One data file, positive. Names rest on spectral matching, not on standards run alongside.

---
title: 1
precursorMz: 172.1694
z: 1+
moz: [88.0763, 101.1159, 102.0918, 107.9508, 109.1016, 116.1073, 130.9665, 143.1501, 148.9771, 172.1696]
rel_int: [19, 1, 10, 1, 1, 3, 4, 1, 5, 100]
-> Likely formula C10H21NO ([M+H]+, ion C10H22NO+). Retention time: 5.2 min.
Candidates for C10H21NO [M+H]+, with the chance of each: Decanamide, CCCCCCCCCC(N)=O 0.12; N,N-Dimethyloctanamide, CCCCCCCC(=O)N(C)C 0.07; something else 0.81
Annotated peaks: 88.0763: C4H10NO+ loss of C6H12; 102.0918: C5H12NO+ loss of C5H10; 109.1016: C8H13+ loss of C2H9NO; 116.1073: C6H14NO+ loss of C4H8; 172.1696: C10H22NO+ precursor

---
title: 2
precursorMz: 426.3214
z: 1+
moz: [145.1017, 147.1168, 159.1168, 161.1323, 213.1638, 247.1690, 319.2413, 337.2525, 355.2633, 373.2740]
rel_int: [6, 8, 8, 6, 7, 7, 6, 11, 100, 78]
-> [M+NH4]+, C24H40O5, CC(CCC(=O)O)C1CCC2C3C(O)CC4CC(O)CCC4(C)C3CC(O)C12C, cholic acid [level 2]. Retention time: 5.1 min.
Annotated peaks: 145.1017: C11H13+; 147.1168: C11H15+; 159.1168: C12H15+; 161.1323: C12H17+; 213.1638: C16H21+; 337.2525: C24H33O+ loss of H11NO4; 355.2633: C24H35O2+ loss of H9NO3; 373.2740: C24H37O3+ loss of 2 H2O + NH3

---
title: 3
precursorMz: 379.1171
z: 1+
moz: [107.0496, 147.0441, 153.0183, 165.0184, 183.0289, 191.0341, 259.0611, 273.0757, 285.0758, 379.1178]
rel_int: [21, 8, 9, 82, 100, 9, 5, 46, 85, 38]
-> Likely formula C22H18O6 ([M+H]+, ion C22H19O6+). Class: Diarylheptanoids. Retention time: 5.1 min.
Candidates for C22H18O6 [M+H]+, with the chance of each: Phelligrin A, O=C1CC(c2ccc(O)cc2)Oc2cc(O)c(Cc3ccccc3O)c(O)c21 0.13; O=C1CC(c2ccc(O)cc2)Oc2c(Cc3ccccc3O)c(O)cc(O)c21 (in silico) 0.04; something else 0.83
Annotated peaks: 107.0496: C7H7O+; 147.0441: C9H7O2+; 153.0183: C7H5O4+; 165.0184: C8H5O4+; 183.0289: C8H7O5+ loss of C14H12O; 191.0341: C10H7O4+ loss of C12H12O2; 259.0611: C14H11O5+ loss of C8H8O; 273.0757: C15H13O5+ loss of C7H6O; 285.0758: C16H13O5+ loss of C6H6O; 379.1178: C22H19O6+ precursor

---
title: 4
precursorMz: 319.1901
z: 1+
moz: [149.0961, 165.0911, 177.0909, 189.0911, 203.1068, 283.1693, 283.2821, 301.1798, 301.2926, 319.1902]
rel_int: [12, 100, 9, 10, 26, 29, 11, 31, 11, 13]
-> Composition C19H27O4+; not identified further. Retention time: 5.1 min.
Annotated peaks: 149.0961: C10H13O+ loss of C9H14O3; 165.0911: C10H13O2+ loss of C9H14O2; 177.0909: C11H13O2+ loss of C8H14O2; 189.0911: C12H13O2+ loss of C7H14O2; 203.1068: C13H15O2+ loss of C6H12O2; 283.1693: C19H23O2+ loss of 2 H2O; 301.1798: C19H25O3+ loss of H2O; 319.1902: C19H27O4+ precursor

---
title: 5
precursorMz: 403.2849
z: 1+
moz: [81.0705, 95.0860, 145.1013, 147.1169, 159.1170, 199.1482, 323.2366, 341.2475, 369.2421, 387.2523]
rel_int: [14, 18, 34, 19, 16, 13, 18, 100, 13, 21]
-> Composition C25H39O4+; not identified further. Retention time: 5.2 min.
Annotated peaks: 81.0705: C6H9+; 95.0860: C7H11+; 145.1013: C11H13+; 147.1169: C11H15+; 159.1170: C12H15+; 199.1482: C15H19+; 323.2366: C23H31O+ loss of C2H8O3; 341.2475: C23H33O2+ loss of C2H6O2; 369.2421: C24H33O3+ loss of CH6O; 387.2523: C24H35O4+ loss of CH4

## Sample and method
Organism or sample type: Mus musculus
Mass spectrometer: Q Exactive
Preparation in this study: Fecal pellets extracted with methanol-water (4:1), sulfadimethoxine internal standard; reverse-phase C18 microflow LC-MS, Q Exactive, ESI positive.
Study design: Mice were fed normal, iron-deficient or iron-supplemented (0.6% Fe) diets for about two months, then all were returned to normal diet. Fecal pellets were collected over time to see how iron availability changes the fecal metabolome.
Sample: time: day 82; material: feces; extract: methanol-water (4:1); diet phase: returned to normal diet; treatment: iron-supplemented diet (0.6% Fe); method: C18 reverse phase, ESI positive, Q Exactive, microflow; health: healthy
Study: 09182020 Mouse diet study microflow
